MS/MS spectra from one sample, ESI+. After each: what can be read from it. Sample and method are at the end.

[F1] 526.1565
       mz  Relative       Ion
 237.0393       100 C11H9O6+
 219.0287        58 C11H7O5+
 191.0340        20 C10H7O4+
 202.1223        19 C13H16NO+
 347.0757        19 C17H15O8+ loss of C6H13NO5
 329.0670        15 C17H13O7+ loss of C6H15NO6
 301.0710         7 C16H13O6+
Interpretation: Likely formula C23H24O13 ([M+NH4]+, ion C23H28NO13+). tR 2.9 min.

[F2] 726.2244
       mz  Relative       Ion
 163.0390       100 C9H7O3+
 499.1234        94 C25H23O11+
 297.0757        82 C17H13O5+
 325.0703        80 C18H13O6+
 175.0600        79 C7H11O5+
 157.0496        68 C7H9O4+
 139.0390        56 C7H7O3+
 273.0603        51 C11H13O8+
 447.1132        36 C18H23O13+
 517.1332        31 C25H25O12+
 129.0547        27 C6H9O3+
 111.0443        22 C6H7O2+
 343.0812        22 C18H15O7+
 355.1013        12 C16H19O9+
 279.0654        11 C17H11O4+
 307.0584        10
 269.0817         9 C16H13O4+
 295.0594         5 C17H11O5+
Interpretation: Likely formula C32H36O18 ([M+NH4]+, ion C32H40NO18+). tR 3.4 min.
Chance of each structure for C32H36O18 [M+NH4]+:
- O=C(OC1CC(O)(C(=O)O)CC(O)C1O)C1C(C(=O)OC2CC(O)(C(=O)O)CC(O)C2O)C(c2ccc(O)c(O)c2)C1c1ccc(O)c(O)c1 13%
- not listed 87%

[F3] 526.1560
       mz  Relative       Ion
 237.0392       100 C11H9O6+
 219.0288        59 C11H7O5+
 202.1225        43 C13H16NO+
 347.0763        19 C17H15O8+ loss of C6H13NO5
 329.0658        17 C17H13O7+ loss of C6H15NO6
 191.0341        16 C10H7O4+
 163.0388        12 C9H7O3+
 301.0701         8 C16H13O6+
 185.0808         6 C9H13O4+
  85.0291         5 C4H5O2+
Interpretation: Composition C23H28NO13+; not identified further. tR 3.1 min.

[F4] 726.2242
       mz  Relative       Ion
 175.0602       100 C7H11O5+
 157.0496        98 C7H9O4+
 297.0758        97 C17H13O5+
 325.0705        87 C18H13O6+
 163.0389        83 C9H7O3+
 139.0390        78 C7H7O3+
 499.1236        61 C25H23O11+
 273.0606        41 C11H13O8+
 129.0548        39 C6H9O3+
 111.0443        31 C6H7O2+
 343.0817        18 C18H15O7+
 269.0807        14 C16H13O4+
 279.0654        14 C17H11O4+
 447.1111        12
 517.1317        12
 307.0603        12 C18H11O5+
 245.0801         8 C14H13O4+
 121.0285         6 C7H5O2+
Interpretation: Likely formula C32H36O18 ([M+NH4]+, ion C32H40NO18+). tR 3.3 min.
Chance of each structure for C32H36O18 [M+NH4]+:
- O=C(OC1CC(O)(C(=O)O)CC(O)C1O)C1C(C(=O)OC2CC(O)(C(=O)O)CC(O)C2O)C(c2ccc(O)c(O)c2)C1c1ccc(O)c(O)c1 13%
- not listed 87%

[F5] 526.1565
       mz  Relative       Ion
 237.0394       100 C11H9O6+
 219.0289        59 C11H7O5+
 191.0336        23 C10H7O4+
 347.0761        21 C17H15O8+ loss of C6H13NO5
 329.0652        17 C17H13O7+ loss of C6H15NO6
 202.1230        13 C13H16NO+
 301.0721         7 C16H13O6+
 185.0813         4 C9H13O4+
Interpretation: Likely formula C23H24O13 ([M+NH4]+, ion C23H28NO13+). tR 2.9 min.

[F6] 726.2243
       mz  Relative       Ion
 499.1231       100 C25H23O11+
 297.0755        94 C17H13O5+
 175.0600        91 C7H11O5+
 325.0703        87 C18H13O6+
 157.0495        75 C7H9O4+
 163.0388        57 C9H7O3+
 139.0389        57 C7H7O3+
 273.0603        56 C11H13O8+
 517.1340        36 C25H25O12+
 129.0546        28 C6H9O3+
 447.1128        24 C18H23O13+
 111.0443        24 C6H7O2+
 343.0809        23 C18H15O7+
 279.0650        12 C17H11O4+
 269.0807        11 C16H13O4+
 307.0599        11 C18H11O5+
 295.0598         8 C17H11O5+
 355.1023         8 C16H19O9+
Interpretation: Likely formula C32H36O18 ([M+NH4]+, ion C32H40NO18+). tR 3.3 min.
Chance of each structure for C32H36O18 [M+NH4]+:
- O=C(OC1CC(O)(C(=O)O)CC(O)C1O)C1C(C(=O)OC2CC(O)(C(=O)O)CC(O)C2O)C(c2ccc(O)c(O)c2)C1c1ccc(O)c(O)c1 13%
- not listed 87%

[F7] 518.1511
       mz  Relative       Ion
 203.0339       100 C11H7O4+
 339.0711        58 C15H15O9+ loss of C6H13NO5
 291.0497        51 C14H11O7+
 279.0498        44 C13H11O7+
  85.0290        25 C4H5O2+
 163.0390        25 C9H7O3+
 321.0599        18 C15H13O8+ loss of C6H15NO6
 145.0497        15 C6H9O4+
 261.0396        14 C13H9O6+
 127.0391        10 C6H7O3+
 164.0421         9
 231.0284         8 C12H7O5+
  97.0290         6 C5H5O2+
 518.1506         5 C21H28NO14+ precursor
 233.0438         5 C12H9O5+
 303.0496         5
 356.0992         4 C15H18NO9+ loss of C6H10O5
Interpretation: Likely formula C21H24O14 ([M+NH4]+, ion C21H28NO14+). tR 3.3 min.

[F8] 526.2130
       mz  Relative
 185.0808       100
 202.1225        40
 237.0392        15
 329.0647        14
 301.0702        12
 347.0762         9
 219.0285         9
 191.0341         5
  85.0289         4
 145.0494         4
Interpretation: No confident match or formula. tR 3.4 min.

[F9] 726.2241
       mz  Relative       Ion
 297.0757       100 C17H13O5+
 157.0496        95 C7H9O4+
 175.0601        95 C7H11O5+
 325.0705        84 C18H13O6+
 139.0390        74 C7H7O3+
 499.1230        64 C25H23O11+
 273.0602        40 C11H13O8+
 129.0547        38 C6H9O3+
 163.0388        37 C9H7O3+
 111.0443        32 C6H7O2+
 279.0656        17 C17H11O4+
 343.0815        16 C18H15O7+
 269.0812        16 C16H13O4+
 447.1129        15 C18H23O13+
 517.1340        13 C25H25O12+
 307.0602        11 C18H11O5+
 245.0804         9 C14H13O4+
  93.0340         6  C6H5O+
Interpretation: Likely formula C32H36O18 ([M+NH4]+, ion C32H40NO18+). tR 3.3 min.
Chance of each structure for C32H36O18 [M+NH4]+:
- O=C(OC1CC(O)(C(=O)O)CC(O)C1O)C1C(C(=O)OC2CC(O)(C(=O)O)CC(O)C2O)C(c2ccc(O)c(O)c2)C1c1ccc(O)c(O)c1 12%
- not listed 88%

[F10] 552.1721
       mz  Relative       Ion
 163.0390       100 C9H7O3+
 325.0705        25 C18H13O6+
 297.0745        23
 157.0494        13 C7H9O4+
 273.0592        13
 193.0710        11 C7H13O6+
 139.0388        10 C7H7O3+
 147.0652        10 C6H11O4+
 129.0546        10 C6H9O3+
 499.1212         9
 279.0657         8 C17H11O4+
 175.0598         6 C7H11O5+
 269.0796         6
 283.0588         6
 343.0835         6
 405.3958         5
 407.4888         4
 308.3065         4
Interpretation: Likely formula C25H26O13 ([M+NH4]+, ion C25H30NO13+). tR 2.9 min.

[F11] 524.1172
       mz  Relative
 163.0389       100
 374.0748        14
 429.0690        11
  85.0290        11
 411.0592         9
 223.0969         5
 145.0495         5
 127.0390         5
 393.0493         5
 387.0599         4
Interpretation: No annotation. tR 3.1 min.

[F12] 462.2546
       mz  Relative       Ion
 283.1750       100 C12H27O7+ loss of C6H13NO5
  89.0602        61 C4H9O2+
 133.0860        55 C6H13O3+
 177.1121        22 C8H17O4+
 195.1222         6 C8H19O5+
Interpretation: Likely formula C18H36O12 ([M+NH4]+, ion C18H40NO12+). Class: Organooxygen compounds. tR 3.1 min.
Chance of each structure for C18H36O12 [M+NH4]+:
- OCCOCCOCCOCCOCCOCCOC1OC(CO)C(O)C(O)C1O (in silico) 20%
- not listed 80%

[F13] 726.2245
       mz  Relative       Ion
 163.0389       100 C9H7O3+
 499.1232        72 C25H23O11+
 175.0600        71 C7H11O5+
 297.0755        67 C17H13O5+
 325.0704        61 C18H13O6+
 157.0496        53 C7H9O4+
 139.0390        42 C7H7O3+
 273.0601        40 C11H13O8+
 129.0547        21 C6H9O3+
 517.1337        20 C25H25O12+
 111.0442        17 C6H7O2+
 447.1121        16 C18H23O13+
 343.0807        15 C18H15O7+
 355.1032        12 C16H19O9+
 279.0654         9 C17H11O4+
 269.0804         8 C16H13O4+
 307.0598         7 C18H11O5+
 245.0811         6 C14H13O4+
Interpretation: Likely formula C32H36O18 ([M+NH4]+, ion C32H40NO18+). tR 3.3 min.
Chance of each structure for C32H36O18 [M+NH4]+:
- O=C(OC1CC(O)(C(=O)O)CC(O)C1O)C1C(C(=O)OC2CC(O)(C(=O)O)CC(O)C2O)C(c2ccc(O)c(O)c2)C1c1ccc(O)c(O)c1 13%
- not listed 87%

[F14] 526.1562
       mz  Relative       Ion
 237.0392       100 C11H9O6+
 219.0286        57 C11H7O5+
 202.1225        32 C13H16NO+
 329.0652        20 C17H13O7+ loss of C6H15NO6
 347.0749        20 C17H15O8+ loss of C6H13NO5
 191.0340        18 C10H7O4+
 301.0708        10 C16H13O6+
 185.0814         6 C9H13O4+
 163.0400         5 C9H7O3+
Interpretation: Composition C23H28NO13+; not identified further. tR 3.0 min.

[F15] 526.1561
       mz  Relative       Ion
 237.0392       100 C11H9O6+
 219.0288        55 C11H7O5+
 202.1228        27 C13H16NO+
 191.0337        23 C10H7O4+
 347.0765        21 C17H15O8+ loss of C6H13NO5
 329.0649        19 C17H13O7+ loss of C6H15NO6
 301.0710        10 C16H13O6+
 185.0815         6 C9H13O4+
 163.0393         6 C9H7O3+
Interpretation: Composition C23H28NO13+; not identified further. tR 3.0 min.

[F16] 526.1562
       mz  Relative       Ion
 237.0393       100 C11H9O6+
 219.0289        52 C11H7O5+
 202.1223        36 C13H16NO+
 191.0340        20 C10H7O4+
 347.0750        18 C17H15O8+ loss of C6H13NO5
 329.0655        17 C17H13O7+ loss of C6H15NO6
 301.0700         8 C16H13O6+
 185.0811         7 C9H13O4+
 163.0392         6 C9H7O3+
Interpretation: Composition C23H28NO13+; not identified further. tR 3.1 min.

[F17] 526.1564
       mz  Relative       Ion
 237.0392       100 C11H9O6+
 219.0287        52 C11H7O5+
 191.0338        21 C10H7O4+
 347.0759        19 C17H15O8+ loss of C6H13NO5
 202.1225        18 C13H16NO+
 329.0658        16 C17H13O7+ loss of C6H15NO6
 301.0708         7 C16H13O6+
Interpretation: Likely formula C23H24O13 ([M+NH4]+, ion C23H28NO13+). tR 2.9 min.

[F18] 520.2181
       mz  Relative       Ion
 520.2175       100 C26H34NO10+ precursor
 281.0808        34 C17H13O4+
 298.0834        29 C17H14O5+•
 313.1069        26 C18H17O5+
 475.1595        15 C24H27O10+ loss of C2H7N
  58.0659        13  C3H8N+
 295.0962        13 C18H15O4+
 358.1635         3
  85.0289         3 C4H5O2+
 311.0905         2 C18H15O5+
 163.0388         1 C9H7O3+
Interpretation: Composition C26H34NO10+; not identified further. tR 3.3 min.

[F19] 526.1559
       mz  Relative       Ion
 237.0392       100 C11H9O6+
 202.1225        56 C13H16NO+
 219.0289        49 C11H7O5+
 347.0771        23 C17H15O8+ loss of C6H13NO5
 191.0333        17 C10H7O4+
 329.0660        14 C17H13O7+ loss of C6H15NO6
 301.0713         9 C16H13O6+
 185.0809         8 C9H13O4+
 163.0390         6 C9H7O3+
Interpretation: Composition C23H28NO13+; not identified further. tR 3.1 min.

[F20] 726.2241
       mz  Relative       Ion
 163.0389       100 C9H7O3+
 499.1230        21 C25H23O11+
 325.0706        16 C18H13O6+
 175.0600        16 C7H11O5+
 297.0757        15 C17H13O5+
 157.0494        13 C7H9O4+
 355.1018        10 C16H19O9+
 139.0390        10 C7H7O3+
 273.0603         9 C11H13O8+
 517.1333         7 C25H25O12+
 111.0442         5 C6H7O2+
 343.0803         4 C18H15O7+
Interpretation: Likely formula C32H36O18 ([M+NH4]+, ion C32H40NO18+). tR 3.2 min.
Chance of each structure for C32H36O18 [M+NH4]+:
- O=C(OC1CC(O)(C(=O)O)CC(O)C1O)C1C(C(=O)OC2CC(O)(C(=O)O)CC(O)C2O)C(c2ccc(O)c(O)c2)C1c1ccc(O)c(O)c1 18%
- not listed 82%

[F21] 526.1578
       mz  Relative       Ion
 237.0392       100 C11H9O6+
 202.1224        62 C13H16NO+
 219.0286        54 C11H7O5+
 191.0337        21 C10H7O4+
 347.0750        19 C17H15O8+ loss of C6H13NO5
 329.0649        18 C17H13O7+ loss of C6H15NO6
 301.0704         8 C16H13O6+
 163.0394         8 C9H7O3+
 185.0801         7 C9H13O4+
 164.0424         5
Interpretation: Composition C23H28NO13+; not identified further. tR 3.1 min.

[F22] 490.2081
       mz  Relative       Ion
 490.2063       100 C25H32NO9+ precursor
  58.0660        23  C3H8N+
 265.0862        21 C17H13O3+
 328.1547        15 C19H22NO4+ loss of C6H10O5
 283.0956        15 C17H15O4+
 163.0389         9 C9H7O3+
 469.7287         8
 318.7751         7
 403.4245         7
  84.9714         6
  53.9197         5
Interpretation: Composition C25H32NO9+; not identified further. tR 3.0 min.

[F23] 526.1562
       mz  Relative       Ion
 237.0392       100 C11H9O6+
 219.0287        49 C11H7O5+
 202.1224        25 C13H16NO+
 347.0761        21 C17H15O8+ loss of C6H13NO5
 191.0336        18 C10H7O4+
 329.0649        16 C17H13O7+ loss of C6H15NO6
 301.0708         7 C16H13O6+
Interpretation: Composition C23H28NO13+; not identified further. tR 3.0 min.

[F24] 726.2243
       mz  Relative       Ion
 163.0389       100 C9H7O3+
 499.1240        22 C25H23O11+
 157.0495        16 C7H9O4+
 297.0756        15 C17H13O5+
 175.0600        15 C7H11O5+
 325.0715        13 C18H13O6+
 273.0598        12 C11H13O8+
 355.1019        12 C16H19O9+
 139.0392        11 C7H7O3+
 447.1149         6 C18H23O13+
 343.0806         6 C18H15O7+
 129.0549         5 C6H9O3+
 517.1338         5 C25H25O12+
 279.0643         4 C17H11O4+
Interpretation: Likely formula C32H36O18 ([M+NH4]+, ion C32H40NO18+). tR 3.1 min.
Chance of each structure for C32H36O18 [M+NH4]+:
- O=C(OC1CC(O)(C(=O)O)CC(O)C1O)C1C(C(=O)OC2CC(O)(C(=O)O)CC(O)C2O)C(c2ccc(O)c(O)c2)C1c1ccc(O)c(O)c1 18%
- not listed 82%

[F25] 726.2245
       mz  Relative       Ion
 163.0389       100 C9H7O3+
 499.1234        43 C25H23O11+
 325.0706        37 C18H13O6+
 175.0601        37 C7H11O5+
 297.0757        34 C17H13O5+
 157.0495        29 C7H9O4+
 139.0391        24 C7H7O3+
 273.0605        20 C11H13O8+
 517.1341        14 C25H25O12+
 111.0444        12 C6H7O2+
 129.0547        11 C6H9O3+
 355.1024        11 C16H19O9+
 447.1135        10 C18H23O13+
 343.0813         9 C18H15O7+
 279.0647         5 C17H11O4+
 269.0806         5 C16H13O4+
 307.0595         4 C18H11O5+
Interpretation: Likely formula C32H36O18 ([M+NH4]+, ion C32H40NO18+). tR 3.2 min.
Chance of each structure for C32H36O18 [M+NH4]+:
- O=C(OC1CC(O)(C(=O)O)CC(O)C1O)C1C(C(=O)OC2CC(O)(C(=O)O)CC(O)C2O)C(c2ccc(O)c(O)c2)C1c1ccc(O)c(O)c1 13%
- not listed 87%

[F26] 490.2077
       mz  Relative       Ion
 490.2073       100 C25H32NO9+ precursor
 265.0856        31 C17H13O3+
 328.1542        28 C19H22NO4+ loss of C6H10O5
  58.0659        26  C3H8N+
 283.0960        25 C17H15O4+
 285.1119         8 C17H17O4+
 251.0700         2 C16H11O3+
 267.0502         2 C12H11O7+
 305.1563         2
 326.9494         2
  90.9570         2
  57.0486         1
Interpretation: Composition C25H32NO9+; not identified further. tR 2.9 min.

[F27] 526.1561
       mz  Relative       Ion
 237.0393       100 C11H9O6+
 219.0288        52 C11H7O5+
 202.1227        22 C13H16NO+
 191.0336        18 C10H7O4+
 329.0651        18 C17H13O7+ loss of C6H15NO6
 347.0761        16 C17H15O8+ loss of C6H13NO5
 301.0706         8 C16H13O6+
Interpretation: Composition C23H28NO13+; not identified further. tR 3.0 min.

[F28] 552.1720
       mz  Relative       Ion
 163.0388       100 C9H7O3+
 325.0702        31 C18H13O6+
 297.0755        28 C17H13O5+
 273.0602        17 C11H13O8+
 499.1235        15 C25H23O11+ loss of 2 H2O + NH3
 157.0495        14 C7H9O4+
 193.0703         9 C7H13O6+
 139.0392         8 C7H7O3+
 147.0651         8 C6H11O4+
 343.0810         8 C18H15O7+
 175.0599         7 C7H11O5+
 307.0603         7
 283.0590         7 C16H11O5+
 129.0550         6 C6H9O3+
 337.0911         5 C16H17O8+
 239.0943         4
Interpretation: Likely formula C25H26O13 ([M+NH4]+, ion C25H30NO13+). tR 2.9 min.

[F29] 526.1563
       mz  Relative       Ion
 237.0393       100 C11H9O6+
 219.0287        47 C11H7O5+
 202.1227        24 C13H16NO+
 347.0763        19 C17H15O8+ loss of C6H13NO5
 191.0340        16 C10H7O4+
 329.0651        14 C17H13O7+ loss of C6H15NO6
 301.0698         6 C16H13O6+
Interpretation: Composition C23H28NO13+; not identified further. tR 3.0 min.

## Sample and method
Species: Nandina domestica
Instrument: Orbitrap Fusion
Setting: botanical garden, adult live plants
Material: leaf
Dataset: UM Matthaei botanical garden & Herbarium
Tags: Plant peptides
